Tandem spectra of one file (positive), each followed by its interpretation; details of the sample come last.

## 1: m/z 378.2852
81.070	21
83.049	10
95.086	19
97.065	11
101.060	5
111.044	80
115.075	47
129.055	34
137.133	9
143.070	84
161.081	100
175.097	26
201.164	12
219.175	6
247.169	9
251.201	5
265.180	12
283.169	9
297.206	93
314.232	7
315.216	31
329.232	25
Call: C19H40NO6+; most likely C19H36O6 as [M+NH4]+. No structure assigned. Confidence 0.91. Retention time: 10.6 min.
Annotated peaks: 81.070 C6H9+; 83.049 C5H7O+; 95.086 C7H11+; 97.065 C6H9O+; 101.060 C5H9O2+; 111.044 C6H7O2+; 115.075 C6H11O2+; 129.055 C6H9O3+; 137.133 C10H17+; 143.070 C7H11O3+; 161.081 C7H13O4+; 175.097 C8H15O4+; 201.164 C15H21+ (C4H19NO6 lost); 247.169 C16H23O2+ (C3H17NO4 lost); 251.201 C16H27O2+ (C3H13NO4 lost); 265.180 C16H25O3+ (C3H15NO3 lost); 297.206 C17H29O4+ (C2H11NO2 lost); 314.232 C17H32NO4+ (C2H8O2 lost); 315.216 C17H31O5+ (C2H9NO lost); 329.232 C18H33O5+ (CH7NO lost)

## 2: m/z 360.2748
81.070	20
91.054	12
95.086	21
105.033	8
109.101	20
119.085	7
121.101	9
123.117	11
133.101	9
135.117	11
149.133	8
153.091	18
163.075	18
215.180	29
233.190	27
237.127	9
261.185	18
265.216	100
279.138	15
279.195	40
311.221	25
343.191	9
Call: C19H38NO5+; most likely C19H34O5 as [M+NH4]+. No structure assigned. Confidence 0.97. Retention time: 10.5 min.
Annotated peaks: 81.070 C6H9+; 91.054 C7H7+; 95.086 C7H11+; 105.033 C7H5O+; 109.101 C8H13+; 119.085 C9H11+; 121.101 C9H13+; 123.117 C9H15+; 133.101 C10H13+; 135.117 C10H15+; 149.133 C11H17+; 153.091 C9H13O2+; 163.075 C10H11O2+ (C9H27NO3 lost); 215.180 C16H23+ (C3H15NO5 lost); 233.190 C16H25O+ (C3H13NO4 lost); 261.185 C17H25O2+ (C2H13NO3 lost); 265.216 C17H29O2+ (C2H9NO3 lost); 279.195 C17H27O3+ (C2H11NO2 lost); 311.221 C18H31O4+ (CH7NO lost)

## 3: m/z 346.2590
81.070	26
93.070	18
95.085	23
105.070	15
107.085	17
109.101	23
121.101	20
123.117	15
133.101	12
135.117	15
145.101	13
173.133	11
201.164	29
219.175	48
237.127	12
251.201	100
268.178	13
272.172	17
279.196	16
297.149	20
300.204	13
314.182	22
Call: C18H36NO5+; most likely C18H32O5 as [M+NH4]+. No structure assigned. Confidence 0.97. Retention time: 10.3 min.
Annotated peaks: 81.070 C6H9+; 93.070 C7H9+; 95.085 C7H11+; 105.070 C8H9+; 107.085 C8H11+; 109.101 C8H13+; 121.101 C9H13+; 123.117 C9H15+; 133.101 C10H13+; 135.117 C10H15+; 145.101 C11H13+; 173.133 C13H17+ (C5H19NO5 lost); 201.164 C15H21+ (C3H15NO5 lost); 219.175 C15H23O+ (C3H13NO4 lost); 251.201 C16H27O2+ (C2H9NO3 lost); 279.196 C17H27O3+ (CH9NO2 lost)

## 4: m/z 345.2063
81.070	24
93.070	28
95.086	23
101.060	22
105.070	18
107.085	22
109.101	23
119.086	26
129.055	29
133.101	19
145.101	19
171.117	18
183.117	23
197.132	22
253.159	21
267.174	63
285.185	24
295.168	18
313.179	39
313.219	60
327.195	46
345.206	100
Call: The ion is C21H29O4+. Confidence 1.00. Retention time: 10.5 min.
Annotated peaks: 81.070 C6H9+; 93.070 C7H9+; 95.086 C7H11+; 101.060 C5H9O2+; 105.070 C8H9+; 107.085 C8H11+; 109.101 C8H13+; 119.086 C9H11+; 129.055 C6H9O3+; 133.101 C10H13+; 145.101 C11H13+; 171.117 C13H15+ (C8H14O4 lost); 183.117 C14H15+ (C7H14O4 lost); 197.132 C15H17+ (C6H12O4 lost); 253.159 C18H21O+ (C3H8O3 lost); 267.174 C19H23O+ (C2H6O3 lost); 285.185 C19H25O2+ (C2H4O2 lost); 295.168 C20H23O2+ (CH6O2 lost); 313.179 C20H25O3+ (CH4O lost); 327.195 C21H27O3+ (H2O lost); 345.206 C21H29O4+ precursor

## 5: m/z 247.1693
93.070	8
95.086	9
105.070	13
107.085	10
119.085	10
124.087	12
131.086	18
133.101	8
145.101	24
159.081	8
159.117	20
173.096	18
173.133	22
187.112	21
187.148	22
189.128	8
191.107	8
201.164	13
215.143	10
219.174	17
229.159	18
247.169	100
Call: The ion is C16H23O2+. Confidence 1.00. Retention time: 10.3 min.
Annotated peaks: 93.070 C7H9+ (C9H14O2 lost); 95.086 C7H11+ (C9H12O2 lost); 105.070 C8H9+ (C8H14O2 lost); 107.085 C8H11+ (C8H12O2 lost); 119.085 C9H11+ (C7H12O2 lost); 131.086 C10H11+ (C6H12O2 lost); 133.101 C10H13+ (C6H10O2 lost); 145.101 C11H13+ (C5H10O2 lost); 159.081 C11H11O+ (C5H12O lost); 159.117 C12H15+ (C4H8O2 lost); 173.096 C12H13O+ (C4H10O lost); 173.133 C13H17+ (C3H6O2 lost); 187.112 C13H15O+ (C3H8O lost); 187.148 C14H19+ (C2H4O2 lost); 189.128 C13H17O+ (C3H6O lost); 191.107 C12H15O2+ (C4H8 lost); 201.164 C15H21+ (CH2O2 lost); 215.143 C15H19O+ (CH4O lost); 219.174 C15H23O+ (CO lost); 229.159 C16H21O+ (H2O lost); 247.169 C16H23O2+ precursor

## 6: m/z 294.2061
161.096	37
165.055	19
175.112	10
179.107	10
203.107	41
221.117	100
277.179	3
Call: The ion is C17H28NO3+. Class: Benzene and substituted derivatives. Confidence 1.00. Retention time: 10.4 min.
Annotated peaks: 161.096 C11H13O+ (C6H15NO2 lost); 165.055 C9H9O3+ (C8H19N lost); 175.112 C12H15O+ (C5H13NO2 lost); 179.107 C11H15O2+ (C6H13NO lost); 221.117 C13H17O3+ (C4H11N lost)

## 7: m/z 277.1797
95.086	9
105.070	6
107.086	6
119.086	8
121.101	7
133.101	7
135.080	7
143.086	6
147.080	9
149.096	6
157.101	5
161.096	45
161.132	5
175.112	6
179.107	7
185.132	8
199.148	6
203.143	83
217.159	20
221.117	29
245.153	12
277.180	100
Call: The ion is C17H25O3+. Confidence 1.00. Retention time: 10.6 min.
Annotated peaks: 95.086 C7H11+ (C10H14O3 lost); 105.070 C8H9+ (C9H16O3 lost); 107.086 C8H11+ (C9H14O3 lost); 119.086 C9H11+ (C8H14O3 lost); 121.101 C9H13+ (C8H12O3 lost); 133.101 C10H13+ (C7H12O3 lost); 135.080 C9H11O+ (C8H14O2 lost); 143.086 C11H11+ (C6H14O3 lost); 147.080 C10H11O+ (C7H14O2 lost); 149.096 C10H13O+ (C7H12O2 lost); 157.101 C12H13+ (C5H12O3 lost); 161.096 C11H13O+ (C6H12O2 lost); 161.132 C12H17+ (C5H8O3 lost); 175.112 C12H15O+ (C5H10O2 lost); 179.107 C11H15O2+ (C6H10O lost); 185.132 C14H17+ (C3H8O3 lost); 199.148 C15H19+ (C2H6O3 lost); 203.143 C14H19O+ (C3H6O2 lost); 217.159 C15H21O+ (C2H4O2 lost); 221.117 C13H17O3+ (C4H8 lost); 245.153 C16H21O2+ (CH4O lost); 277.180 C17H25O3+ precursor

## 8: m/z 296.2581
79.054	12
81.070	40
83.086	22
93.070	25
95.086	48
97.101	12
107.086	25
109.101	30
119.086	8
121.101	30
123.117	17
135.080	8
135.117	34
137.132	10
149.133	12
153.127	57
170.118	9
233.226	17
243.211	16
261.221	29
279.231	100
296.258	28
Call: The ion is C18H34NO2+. Confidence 1.00. Retention time: 10.3 min.
Annotated peaks: 79.054 C6H7+; 81.070 C6H9+; 83.086 C6H11+; 93.070 C7H9+; 95.086 C7H11+; 97.101 C7H13+ (C11H21NO2 lost); 107.086 C8H11+ (C10H23NO2 lost); 109.101 C8H13+ (C10H21NO2 lost); 119.086 C9H11+ (C9H23NO2 lost); 121.101 C9H13+ (C9H21NO2 lost); 123.117 C9H15+ (C9H19NO2 lost); 135.080 C9H11O+ (C9H23NO lost); 135.117 C10H15+ (C8H19NO2 lost); 137.132 C10H17+ (C8H17NO2 lost); 149.133 C11H17+ (C7H17NO2 lost); 153.127 C10H17O+ (C8H17NO lost); 170.118 C9H16NO2+ (C9H18 lost); 233.226 C17H29+ (CH5NO2 lost); 243.211 C18H27+ (2 H2O + NH3 lost); 261.221 C18H29O+ (H2O + NH3 lost); 279.231 C18H31O2+ (NH3 lost); 296.258 C18H34NO2+ precursor

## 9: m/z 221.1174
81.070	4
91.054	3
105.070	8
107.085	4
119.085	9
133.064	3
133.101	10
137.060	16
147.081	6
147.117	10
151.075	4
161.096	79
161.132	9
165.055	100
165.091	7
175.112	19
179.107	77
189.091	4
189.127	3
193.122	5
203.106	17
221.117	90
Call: The ion is C13H17O3+. Confidence 1.00. May be an in-source fragment of scan 6. Retention time: 10.4 min.
Annotated peaks: 105.070 C8H9+ (C5H8O3 lost); 119.085 C9H11+ (C4H6O3 lost); 133.101 C10H13+ (C3H4O3 lost); 137.060 C8H9O2+ (C5H8O lost); 147.081 C10H11O+ (C3H6O2 lost); 147.117 C11H15+ (C2H2O3 lost); 151.075 C9H11O2+ (C4H6O lost); 161.096 C11H13O+ (C2H4O2 lost); 165.055 C9H9O3+ (C4H8 lost); 165.091 C10H13O2+ (C3H4O lost); 175.112 C12H15O+ (CH2O2 lost); 179.107 C11H15O2+ (C2H2O lost); 193.122 C12H17O2+ (CO lost); 203.106 C13H15O2+ (H2O lost); 221.117 C13H17O3+ precursor

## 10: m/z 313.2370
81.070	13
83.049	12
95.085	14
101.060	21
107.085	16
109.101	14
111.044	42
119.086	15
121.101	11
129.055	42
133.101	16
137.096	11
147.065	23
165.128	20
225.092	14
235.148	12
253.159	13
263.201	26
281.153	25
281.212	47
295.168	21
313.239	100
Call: The ion is C18H33O4+. Class: Fatty Acyls. Confidence 1.00. Retention time: 10.5 min.
Annotated peaks: 81.070 C6H9+; 83.049 C5H7O+; 95.085 C7H11+; 101.060 C5H9O2+; 107.085 C8H11+; 109.101 C8H13+; 111.044 C6H7O2+; 119.086 C9H11+ (C9H22O4 lost); 121.101 C9H13+ (C9H20O4 lost); 129.055 C6H9O3+ (C12H24O lost); 133.101 C10H13+ (C8H20O4 lost); 137.096 C9H13O+ (C9H20O3 lost); 147.065 C6H11O4+ (C12H22 lost); 165.128 C11H17O+ (C7H16O3 lost); 263.201 C17H27O2+ (CH6O2 lost); 281.212 C17H29O3+ (CH4O lost); 313.239 C18H33O4+ precursor

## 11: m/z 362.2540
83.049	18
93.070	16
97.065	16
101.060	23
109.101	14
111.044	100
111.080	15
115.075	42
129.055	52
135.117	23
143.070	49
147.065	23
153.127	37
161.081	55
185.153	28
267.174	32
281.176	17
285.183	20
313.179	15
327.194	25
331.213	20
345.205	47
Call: C18H36NO6+; most likely C18H32O6 as [M+NH4]+. No structure assigned. Class: Fatty Acyls. Confidence 0.95. Retention time: 10.4 min.
Annotated peaks: 83.049 C5H7O+; 93.070 C7H9+; 97.065 C6H9O+; 101.060 C5H9O2+; 109.101 C8H13+; 111.044 C6H7O2+; 111.080 C7H11O+; 115.075 C6H11O2+; 129.055 C6H9O3+; 135.117 C10H15+; 143.070 C7H11O3+; 147.065 C6H11O4+; 153.127 C10H17O+; 161.081 C7H13O4+; 185.153 C11H21O2+ (C7H15NO4 lost); 281.176 C16H25O4+ (C2H11NO2 lost); 331.213 C17H31O6+ (CH5N lost)

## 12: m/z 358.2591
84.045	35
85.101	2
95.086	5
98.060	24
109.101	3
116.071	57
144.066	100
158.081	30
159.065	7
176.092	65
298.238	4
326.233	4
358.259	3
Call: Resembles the [M+H]+ spectrum of aminoadipic-acid-C12:0 (CCCCCCCCCCCC(=O)NC(CCCC(=O)O)C(=O)O, m/z 344.2431); the precursor differs by +CH2. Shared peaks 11, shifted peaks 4. That gives C19H35NO5 ([M+H]+). Suggests one more CH2 (methylated form or homolog). Retention time: 10.5 min.
Annotated peaks: 84.045 C4H6NO+; 85.101 C6H13+; 95.086 C7H11+; 98.060 C5H8NO+; 109.101 C8H13+; 116.071 C5H10NO2+; 144.066 C6H10NO3+; 158.081 C7H12NO3+; 159.065 C7H11O4+ (C12H25NO lost); 176.092 C7H14NO4+ (C12H22O lost); 298.238 C17H32NO3+ (C2H4O2 lost); 326.233 C18H32NO4+ (CH4O lost); 358.259 C19H36NO5+ precursor

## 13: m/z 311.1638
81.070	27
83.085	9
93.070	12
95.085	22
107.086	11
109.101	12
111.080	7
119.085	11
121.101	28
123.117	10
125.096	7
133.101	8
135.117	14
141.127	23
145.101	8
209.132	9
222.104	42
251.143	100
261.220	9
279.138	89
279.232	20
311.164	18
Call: The ion is C20H23O3+. Confidence 0.99. Retention time: 10.6 min.
Annotated peaks: 81.070 C6H9+; 83.085 C6H11+; 93.070 C7H9+; 95.085 C7H11+; 107.086 C8H11+; 109.101 C8H13+; 111.080 C7H11O+; 119.085 C9H11+ (C11H12O3 lost); 121.101 C9H13+ (C11H10O3 lost); 123.117 C9H15+ (C11H8O3 lost); 125.096 C8H13O+ (C12H10O2 lost); 133.101 C10H13+ (C10H10O3 lost); 135.117 C10H15+ (C10H8O3 lost); 141.127 C9H17O+ (C11H6O2 lost); 145.101 C11H13+ (C9H10O3 lost); 209.132 C16H17+ (C4H6O3 lost); 222.104 C16H14O+•; 251.143 C18H19O+ (C2H4O2 lost); 279.138 C19H19O2+ (CH4O lost); 311.164 C20H23O3+ precursor

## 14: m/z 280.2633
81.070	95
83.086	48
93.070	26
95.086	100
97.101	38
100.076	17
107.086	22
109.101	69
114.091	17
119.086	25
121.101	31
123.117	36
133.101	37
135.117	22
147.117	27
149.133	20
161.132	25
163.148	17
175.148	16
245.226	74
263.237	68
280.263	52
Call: The ion is C18H34NO+. Class: Fatty Acyls. Confidence 0.99. Retention time: 10.6 min.
Annotated peaks: 81.070 C6H9+ (C12H25NO lost); 83.086 C6H11+ (C12H23NO lost); 93.070 C7H9+ (C11H25NO lost); 95.086 C7H11+ (C11H23NO lost); 97.101 C7H13+ (C11H21NO lost); 100.076 C5H10NO+ (C13H24 lost); 107.086 C8H11+ (C10H23NO lost); 109.101 C8H13+ (C10H21NO lost); 114.091 C6H12NO+ (C12H22 lost); 119.086 C9H11+ (C9H23NO lost); 121.101 C9H13+ (C9H21NO lost); 123.117 C9H15+ (C9H19NO lost); 133.101 C10H13+ (C8H21NO lost); 135.117 C10H15+ (C8H19NO lost); 147.117 C11H15+ (C7H19NO lost); 149.133 C11H17+ (C7H17NO lost); 163.148 C12H19+ (C6H15NO lost); 245.226 C18H29+ (H2O + NH3 lost); 263.237 C18H31O+ (NH3 lost); 280.263 C18H34NO+ precursor

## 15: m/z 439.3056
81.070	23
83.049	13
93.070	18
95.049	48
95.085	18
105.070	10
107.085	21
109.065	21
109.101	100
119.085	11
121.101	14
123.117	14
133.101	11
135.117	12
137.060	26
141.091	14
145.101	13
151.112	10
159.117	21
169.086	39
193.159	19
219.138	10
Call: The ion is C25H43O6+. Confidence 0.99. Retention time: 10.3 min.
Annotated peaks: 81.070 C6H9+; 83.049 C5H7O+; 93.070 C7H9+; 95.049 C6H7O+; 95.085 C7H11+; 105.070 C8H9+; 107.085 C8H11+; 109.065 C7H9O+; 109.101 C8H13+; 119.085 C9H11+; 121.101 C9H13+; 123.117 C9H15+; 133.101 C10H13+; 135.117 C10H15+; 137.060 C8H9O2+; 141.091 C8H13O2+; 145.101 C11H13+; 151.112 C10H15O+; 159.117 C12H15+; 169.086 C9H13O3+; 193.159 C13H21O+; 219.138 C14H19O2+

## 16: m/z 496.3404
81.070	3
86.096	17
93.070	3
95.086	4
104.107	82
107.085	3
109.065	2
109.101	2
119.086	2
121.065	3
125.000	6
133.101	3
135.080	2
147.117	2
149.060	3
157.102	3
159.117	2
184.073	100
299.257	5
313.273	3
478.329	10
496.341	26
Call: [M+H]+ of LPC 16:0, C24H50NO7P (rule-based lipid annotation). Retention time: 10.2 min.
Annotated peaks: 86.096 C5H12N+; 95.086 C7H11+; 104.107 C5H14NO+; 125.000 C2H6O4P+; 184.073 C5H15NO4P+; 299.257 C18H35O3+ (C6H16NO4P lost); 478.329 C24H49NO6P+ (H2O lost); 496.341 C24H51NO7P+ precursor

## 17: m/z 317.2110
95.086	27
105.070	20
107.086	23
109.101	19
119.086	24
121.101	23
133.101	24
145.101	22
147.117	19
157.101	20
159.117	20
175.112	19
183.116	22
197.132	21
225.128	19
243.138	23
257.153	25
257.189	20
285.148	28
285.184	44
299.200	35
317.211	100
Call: The ion is C20H29O3+. Confidence 0.99. Retention time: 10.4 min.
Annotated peaks: 95.086 C7H11+; 105.070 C8H9+; 107.086 C8H11+; 109.101 C8H13+; 119.086 C9H11+ (C11H18O3 lost); 121.101 C9H13+ (C11H16O3 lost); 133.101 C10H13+ (C10H16O3 lost); 145.101 C11H13+ (C9H16O3 lost); 147.117 C11H15+ (C9H14O3 lost); 157.101 C12H13+ (C8H16O3 lost); 159.117 C12H15+ (C8H14O3 lost); 175.112 C12H15O+ (C8H14O2 lost); 183.116 C14H15+ (C6H14O3 lost); 197.132 C15H17+ (C5H12O3 lost); 243.138 C16H19O2+ (C4H10O lost); 257.153 C17H21O2+ (C3H8O lost); 257.189 C18H25O+ (C2H4O2 lost); 285.184 C19H25O2+ (CH4O lost); 299.200 C20H27O2+ (H2O lost); 317.211 C20H29O3+ precursor

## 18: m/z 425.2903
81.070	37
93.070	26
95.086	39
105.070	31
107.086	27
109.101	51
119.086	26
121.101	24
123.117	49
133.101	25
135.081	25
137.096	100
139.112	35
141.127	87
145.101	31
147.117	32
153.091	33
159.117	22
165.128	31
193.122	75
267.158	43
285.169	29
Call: The ion is C24H41O6+. Confidence 0.99. Retention time: 10.5 min.
Annotated peaks: 81.070 C6H9+; 93.070 C7H9+; 95.086 C7H11+; 105.070 C8H9+; 107.086 C8H11+; 109.101 C8H13+; 119.086 C9H11+; 121.101 C9H13+; 123.117 C9H15+; 133.101 C10H13+; 135.081 C9H11O+; 137.096 C9H13O+; 139.112 C9H15O+; 141.127 C9H17O+; 145.101 C11H13+; 147.117 C11H15+; 153.091 C9H13O2+; 159.117 C12H15+; 165.128 C11H17O+; 193.122 C12H17O2+; 285.169 C15H25O5+ (C9H16O lost)

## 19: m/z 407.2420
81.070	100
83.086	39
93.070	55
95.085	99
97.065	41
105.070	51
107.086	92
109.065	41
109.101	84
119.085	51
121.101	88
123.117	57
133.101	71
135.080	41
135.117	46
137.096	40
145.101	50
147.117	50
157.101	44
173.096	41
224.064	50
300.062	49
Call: Ion formula probably C23H35O6+. This ion alone may not settle the call. Confidence 0.89. Retention time: 10.5 min.
Annotated peaks: 81.070 C6H9+; 83.086 C6H11+; 93.070 C7H9+; 95.085 C7H11+; 97.065 C6H9O+; 105.070 C8H9+; 107.086 C8H11+; 109.065 C7H9O+; 109.101 C8H13+; 119.085 C9H11+; 121.101 C9H13+; 123.117 C9H15+; 133.101 C10H13+; 135.080 C9H11O+; 135.117 C10H15+; 137.096 C9H13O+; 145.101 C11H13+; 147.117 C11H15+; 157.101 C12H13+; 173.096 C12H13O+

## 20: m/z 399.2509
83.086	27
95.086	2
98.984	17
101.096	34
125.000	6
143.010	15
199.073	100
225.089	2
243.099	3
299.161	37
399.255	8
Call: Tri(butoxyethyl)phosphate, C18H39O7P, [M+H]+, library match (level 2). SMILES CCCCOCCOP(=O)(OCCOCCCC)OCCOCCCC. Belongs to Organic acids and derivatives > Organic phosphoric acids and derivatives. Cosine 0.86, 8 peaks. Retention time: 10.4 min.
Annotated peaks: 83.086 C6H11+; 98.984 H4O4P+; 101.096 C6H13O+; 125.000 C2H6O4P+; 143.010 C2H8O5P+; 199.073 C6H16O5P+; 225.089 C8H18O5P+ (C10H22O2 lost); 243.099 C8H20O6P+ (C10H20O lost); 299.161 C12H28O6P+ (C6H12O lost); 399.255 C18H40O7P+ precursor

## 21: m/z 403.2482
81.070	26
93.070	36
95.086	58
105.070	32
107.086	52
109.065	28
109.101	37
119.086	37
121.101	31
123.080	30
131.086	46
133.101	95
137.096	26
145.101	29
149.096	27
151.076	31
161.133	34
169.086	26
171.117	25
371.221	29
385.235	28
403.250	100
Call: The ion is C24H35O5+. Confidence 1.00. Retention time: 10.5 min.
Annotated peaks: 81.070 C6H9+; 93.070 C7H9+; 95.086 C7H11+; 105.070 C8H9+; 107.086 C8H11+; 109.065 C7H9O+; 109.101 C8H13+; 119.086 C9H11+; 121.101 C9H13+; 123.080 C8H11O+; 131.086 C10H11+; 133.101 C10H13+; 137.096 C9H13O+; 145.101 C11H13+; 149.096 C10H13O+; 151.076 C9H11O2+; 161.133 C12H17+; 169.086 C9H13O3+; 171.117 C13H15+; 371.221 C23H31O4+ (CH4O lost); 403.250 C24H35O5+ precursor

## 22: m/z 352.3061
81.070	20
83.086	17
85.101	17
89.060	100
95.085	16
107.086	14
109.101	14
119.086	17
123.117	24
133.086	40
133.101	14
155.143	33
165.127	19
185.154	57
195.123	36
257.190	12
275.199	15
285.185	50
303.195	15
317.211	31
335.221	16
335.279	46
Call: C18H42NO5+; most likely C18H38O5 as [M+NH4]+. No structure assigned. Class: Organooxygen compounds. Confidence 0.92. Retention time: 10.4 min.
Possible structures for C18H38O5 [M+NH4]+ (probability): 2-[2-[2-(2-decoxyethoxy)ethoxy]ethoxy]ethanol, CCCCCCCCCCOCCOCCOCCOCCO (0.10); not listed (0.90)
Annotated peaks: 81.070 C6H9+; 83.086 C6H11+; 85.101 C6H13+; 95.085 C7H11+; 107.086 C8H11+; 109.101 C8H13+; 119.086 C9H11+; 123.117 C9H15+; 133.101 C10H13+; 155.143 C10H19O+ (C8H23NO4 lost); 165.127 C11H17O+ (C7H25NO4 lost); 185.154 C11H21O2+ (C7H21NO3 lost); 195.123 C8H19O5+ (C10H23N lost); 335.279 C18H39O5+ (NH3 lost)

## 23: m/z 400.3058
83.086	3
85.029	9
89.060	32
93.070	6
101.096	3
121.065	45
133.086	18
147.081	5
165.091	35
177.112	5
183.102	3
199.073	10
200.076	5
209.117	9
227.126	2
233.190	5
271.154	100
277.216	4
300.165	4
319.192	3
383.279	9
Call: The ion is C22H42NO5+. Confidence 1.00. Retention time: 10.4 min.
Annotated peaks: 85.029 C4H5O2+; 93.070 C7H9+; 121.065 C8H9O+; 147.081 C10H11O+; 165.091 C10H13O2+; 209.117 C12H17O3+ (C10H25NO2 lost); 271.154 C14H23O5+ (C8H19N lost); 383.279 C22H39O5+ (NH3 lost)

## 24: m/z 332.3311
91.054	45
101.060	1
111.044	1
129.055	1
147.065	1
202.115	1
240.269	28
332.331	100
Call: [M]+ of C23H42N: Benzyl-dimethyl-tetradecylammonium, CCCCCCCCCCCCCC[N+](C)(C)Cc1ccccc1, or an isomer much like it. Class: Benzene and substituted derivatives. Confidence 0.96. Retention time: 10.5 min.
Possible structures for C23H42N [M]+ (probability): Benzyl-dimethyl-tetradecylammonium, CCCCCCCCCCCCCC[N+](C)(C)Cc1ccccc1 (0.96); not listed (0.04)
Annotated peaks: 91.054 C7H7+; 240.269 C16H34N+ (C7H8 lost); 332.331 C23H42N+ precursor

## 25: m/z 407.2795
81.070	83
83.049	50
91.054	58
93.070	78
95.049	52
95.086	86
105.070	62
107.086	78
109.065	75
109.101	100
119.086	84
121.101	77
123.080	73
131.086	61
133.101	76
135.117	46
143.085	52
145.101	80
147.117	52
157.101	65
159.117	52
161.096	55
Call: C24H39O5+; most likely C24H38O5 as [M+H]+. No structure assigned. Confidence 0.83. Retention time: 10.3 min.
Annotated peaks: 81.070 C6H9+; 83.049 C5H7O+; 91.054 C7H7+; 93.070 C7H9+; 95.049 C6H7O+; 95.086 C7H11+; 105.070 C8H9+; 107.086 C8H11+; 109.065 C7H9O+; 109.101 C8H13+; 119.086 C9H11+; 121.101 C9H13+; 123.080 C8H11O+; 131.086 C10H11+; 133.101 C10H13+; 135.117 C10H15+; 143.085 C11H11+; 145.101 C11H13+; 147.117 C11H15+; 157.101 C12H13+; 159.117 C12H15+; 161.096 C11H13O+

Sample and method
Source given for the study: environmental samples
MS platform: Q Exactive
Preparation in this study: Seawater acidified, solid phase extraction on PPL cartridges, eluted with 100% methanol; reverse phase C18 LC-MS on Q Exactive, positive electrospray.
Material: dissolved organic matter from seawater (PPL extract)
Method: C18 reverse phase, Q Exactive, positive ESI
Extract: solid phase extraction (PPL), methanol
Data set: Lab ETNP 2017 and 2018
Keywords: DOM, marine metabolomes
MassIVE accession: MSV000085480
